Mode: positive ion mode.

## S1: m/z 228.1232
'139.0389','12' = C7H7O3+
'151.0387','7' = C8H7O3+
'163.9402','8'
'165.0911','12' = C10H13O2+
'175.0754','4' = C11H11O2+
'186.9563','4'
'193.0859','100' = C11H13O3+
'194.0892','4'
'200.0705','5'
'211.0964','50' = C11H15O4+
Annotation?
Composition C11H18NO4+; not identified further. (p = 1.00). RT = 1498 s

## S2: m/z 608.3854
'87.0446','14' = C4H7O2+
'89.0603','99' = C4H9O2+
'131.0704','6'
'133.0860','100' = C6H13O3+
'175.0965','4'
'177.1122','29' = C8H17O4+
Annotation?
[M+NH4]+ of C26H54O14. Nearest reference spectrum HO-PEG13-OH, O(CCOCCOCCOCCOCCOCCO)CCOCCOCCOCCOCCOCCOCCO; the fit is partial, so an isomer is as likely. RT = 1520 s

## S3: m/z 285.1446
'86.0606','5' = C4H8NO+
'96.0449','5' = C5H6NO+
'113.0600','16' = C6H9O2+
'113.0712','7' = C5H9N2O+
'114.0553','13' = C5H8NO2+
'131.0816','100' = C5H11N2O2+
'155.0815','6' = C7H11N2O2+
'160.9765','4'
'173.0921','64' = C7H13N2O3+
'222.9688','5'
Annotation?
Best ion formula, uncertain: C13H21N2O5+. (p = 0.73). RT = 1515 s

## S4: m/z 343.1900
'59.0611','12'
'71.0862','23' = C5H11+
'87.0447','19' = C4H7O2+
'89.0602','16'
'101.0238','100' = C4H5O3+
'105.0339','16' = C7H5O+
'119.0342','40' = C4H7O4+
'133.0861','14'
'163.0753','74' = C10H11O2+
'251.1428','12' = C18H19O+
'253.1583','19' = C18H21O+
'265.1587','16' = C19H21O+
'279.1745','19' = C20H23O+
'283.1331','13' = C18H19O3+
'283.1516','16'
'283.1692','28' = C19H23O2+
'297.1848','26' = C20H25O2+
'301.1414','49'
'302.1451','13'
'307.1692','33' = C21H23O2+
'325.1797','58' = C21H25O3+
'343.1901','78' = C21H27O4+ precursor
What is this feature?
Composition C21H27O4+; not identified further. (p = 0.99). RT = 1513 s

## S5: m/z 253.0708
'59.0499','8' = C3H7O+
'95.0860','5'
'98.9845','6'
'120.0572','8'
'121.0605','9'
'149.0232','8' = C8H5O3+
'150.0267','10'
'151.0390','7' = C8H7O3+
'152.0469','6'
'153.0499','7'
'193.0495','18' = C10H9O4+
'197.1171','28'
'203.0338','14' = C11H7O4+
'205.0496','7' = C11H9O4+
'205.0970','8'
'207.0651','100' = C11H11O4+
'217.0495','13' = C12H9O4+
'217.0858','6'
'221.0443','8' = C11H9O5+
'235.0600','94' = C12H11O5+
'235.1073','21'
'253.0706','20' = C12H13O6+ precursor
Which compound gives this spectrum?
Likely formula C12H12O6 ([M+H]+, ion C12H13O6+). (p = 0.97). RT = 1489 s

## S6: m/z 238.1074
'59.0500','3' = C3H7O+
'87.0446','1' = C4H7O2+
'88.0763','2' = C4H10NO+
'89.0603','1' = C4H9O2+
'91.0547','4' = C7H7+
'105.0339','4' = C7H5O+
'108.0528','1'
'130.0864','1' = C6H12NO2+
'131.0897','1'
'163.0753','11' = C10H11O2+
'163.9767','2'
'177.9924','8'
'179.0339','2' = C9H7O4+
'194.1175','2' = C11H16NO2+
'195.1128','3'
'195.1211','8'
'220.0968','33' = C12H14NO3+
'238.1073','100' = C12H16NO4+ precursor
Best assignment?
Composition C12H16NO4+; not identified further. (p = 1.00). RT = 1517 s

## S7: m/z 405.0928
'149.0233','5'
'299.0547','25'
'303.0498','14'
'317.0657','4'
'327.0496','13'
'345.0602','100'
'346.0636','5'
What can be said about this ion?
Unassigned. RT = 1500 s

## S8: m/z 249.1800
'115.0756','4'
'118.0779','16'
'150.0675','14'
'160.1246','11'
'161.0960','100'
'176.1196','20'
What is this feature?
No annotation. RT = 1500 s

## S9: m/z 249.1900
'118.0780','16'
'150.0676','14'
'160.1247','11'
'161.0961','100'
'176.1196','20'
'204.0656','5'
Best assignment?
Unassigned. RT = 1483 s

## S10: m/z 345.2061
'221.1327','22'
'225.1274','39' = C16H17O+
'239.1429','15' = C17H19O+
'249.1637','17' = C19H21+
'253.1591','18' = C18H21O+
'265.1582','13' = C19H21O+
'267.1380','31' = C18H19O2+
'267.1742','25' = C19H23O+
'281.1900','13' = C20H25O+
'283.1695','13' = C19H23O2+
'285.1484','28' = C18H21O3+
'285.1849','19' = C19H25O2+
'291.1747','24' = C21H23O+
'299.0553','25'
'303.0506','15'
'305.0346','55'
'309.1852','54' = C21H25O2+
'313.0931','39'
'323.0449','33'
'327.1581','17'
'327.1956','78' = C21H27O3+
'345.2060','100' = C21H29O4+ precursor
Best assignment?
Composition C21H29O4+; not identified further. Class: Steroids and steroid derivatives. (p = 1.00). RT = 1496 s.
Candidates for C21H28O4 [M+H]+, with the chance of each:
- 21-Deoxycortisone, CC(=O)C1(O)CCC2C3CCC4=CC(=O)CCC4(C)C3C(=O)CC21C: 32%
- Anecortave, CC12CCC(=O)C=C1CCC1C2=CCC2(C)C1CCC2(O)C(=O)CO: 11%
- CC(=O)C1(O)CC(O)C2C3C=CC4=CC(=O)CCC4(C)C3CCC21C: 10%
- something else: 47%

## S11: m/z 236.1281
'88.0763','20' = C4H10NO+
'107.0495','20' = C7H7O+
'114.0553','5' = C5H8NO2+
'130.0652','4' = C9H8N+
'130.0864','26' = C6H12NO2+
'148.0757','5' = C9H10NO+
'176.1070','7' = C11H14NO+
'177.0910','4' = C11H13O2+
'194.1176','100' = C11H16NO2+
'207.0652','5'
'236.1280','14' = C13H18NO3+ precursor
Best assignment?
Likely formula C13H17NO3 ([M+H]+, ion C13H18NO3+). (p = 0.86). RT = 1501 s

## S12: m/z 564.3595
'87.0447','12' = C4H7O2+
'89.0603','98' = C4H9O2+
'131.0704','5' = C6H11O3+
'133.0860','100' = C6H13O3+
'177.1122','32' = C8H17O4+
'221.1389','4' = C10H21O5+
'547.3329','4' = C24H51O13+
Annotation?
dodecaethylene glycol, C24H50O13, [M+NH4]+, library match (level 2). SMILES OCCOCCOCCOCCOCCOCCOCCOCCOCCOCCOCCOCCO. Class: Organooxygen compounds. RT = 1506 s

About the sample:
Species: Aspergillus nidulans
Mass spectrometer: Q Exactive
Preparation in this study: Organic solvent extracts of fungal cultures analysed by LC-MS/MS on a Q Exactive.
Extract: organic solvent extract
Strain: FGSC A4
Genotype: wild type
Dataset: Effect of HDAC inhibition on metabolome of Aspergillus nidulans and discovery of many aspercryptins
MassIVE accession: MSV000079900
